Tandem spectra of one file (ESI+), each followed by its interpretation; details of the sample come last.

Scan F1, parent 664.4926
55.0542 23 C4H7+
57.0702 25 C4H9+
69.0752 26
71.0862 30 C5H11+
81.0711 43 C6H9+
83.0828 72
85.0629 100 C5H9O+
85.1031 59
95.0866 18 C7H11+
113.1295 32
123.1137 35
135.1170 22 C10H15+
137.1334 28 C10H17+
211.2032 36 C14H27O+
282.2779 25 C18H36NO+
294.1140 32
523.4666 38 C33H63O4+ loss of C2H8NO4P
539.0020 26
Call: Lipid: PE 30:0 (C35H70NO8P, [M+H]+). Retention 28.4 min.

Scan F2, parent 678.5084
55.0521 62
57.0709 100 C4H9+
67.0555 40 C5H7+
69.0692 52 C5H9+
71.0798 13
83.0852 81 C6H11+
85.1007 72 C6H13+
95.0889 64
97.1016 30 C7H13+
106.0874 31 C4H12NO2+
109.0947 17
123.1107 24
234.2266 17
268.2627 15 C17H34NO+
313.2838 27
537.4915 51 C34H65O4+ loss of C2H8NO4P
537.6106 17
558.4258 18 C31H61NO5P+ loss of C5H12O3
Call: [M+H]+ of PE 31:0, C36H72NO8P (rule-based lipid annotation). Sum composition; the individual chains are not resolved. Retention 26.5 min.

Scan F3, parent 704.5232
55.0546 23 C4H7+
57.0675 14
67.0560 22
69.0680 25 C5H9+
70.0737 39
81.0701 100 C6H9+
95.0856 41 C7H11+
97.1054 33
107.0804 16
111.1172 22 C8H15+
121.0995 67 C9H13+
123.1149 24 C9H15+
207.2072 13
235.2502 20
237.2114 15
254.2410 39
311.2494 25
563.5065 89 C36H67O4+ loss of C2H8NO4P
Call: phosphatidylethanolamine; PE 33:1; C38H74NO8P; [M+H]+. Retention 29.0 min.

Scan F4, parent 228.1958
55.0544 40 C4H7+ loss of C9H19NO2
69.0702 22 C5H9+ loss of C8H17NO2
81.0719 15
83.0845 46 C6H11+ loss of C7H15NO2
91.0521 20 C7H7+ loss of C6H19NO2
93.0709 12 C7H9+ loss of C6H17NO2
95.0827 65
97.1024 14 C7H13+ loss of C6H13NO2
105.0695 25 C8H9+ loss of C5H17NO2
109.0999 100 C8H13+ loss of C5H13NO2
119.0796 12
121.0992 24 C9H13+ loss of C4H13NO2
123.1174 19 C9H15+ loss of C4H11NO2
135.1142 24
137.0930 13
147.1130 16
175.1452 28
193.1523 15
Call: Ion formula C13H26NO2+; adduct and structure open. (p = 0.98). Retention 22.3 min.

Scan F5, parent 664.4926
57.0701 88 C4H9+
69.0742 21
71.0825 45
81.0670 71
83.0845 100 C6H11+
95.0846 41 C7H11+
109.1076 11
111.1055 13
137.1288 43
207.2102 5 C15H27+
268.2627 55 C17H34NO+
409.2463 13
523.4642 57
Call: [M+H]+ of PE 30:0, C35H70NO8P (rule-based lipid annotation). Retention 33.8 min.

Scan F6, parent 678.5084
57.0692 42 C4H9+
67.0563 15
69.0681 67 C5H9+
71.0848 28 C5H11+
81.0682 52 C6H9+
85.1011 16 C6H13+
89.0614 48
95.0868 100 C7H11+
109.1002 71 C8H13+
123.1179 13 C9H15+
151.1437 25
182.0837 58
238.0284 10
239.2562 11
247.1971 14
268.2592 23
282.2704 14
537.4791 51
Call: Fragments are those of a phosphatidylethanolamine. Mass fits PE 31:0, C36H72NO8P, as [M+H]+. Sum composition; the individual chains are not resolved. Retention 27.4 min.

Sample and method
Organism: Streptomyces sp.
MS platform: 6530A Q-TOF LC/MS
Preparation in this study: Bacterial extracts at 300 ng/uL, 2 uL injection, reverse phase C18 LC, positive electrospray ionization on an Agilent 6530A Q-TOF.
This injection: latitude and longitude as deposited: 18.06 N, 89.48 W; strain: KL111A
Dataset: Mexican Actinobacterial Isolates
Keywords: Streptomyces, Nocardia, Natural products
MassIVE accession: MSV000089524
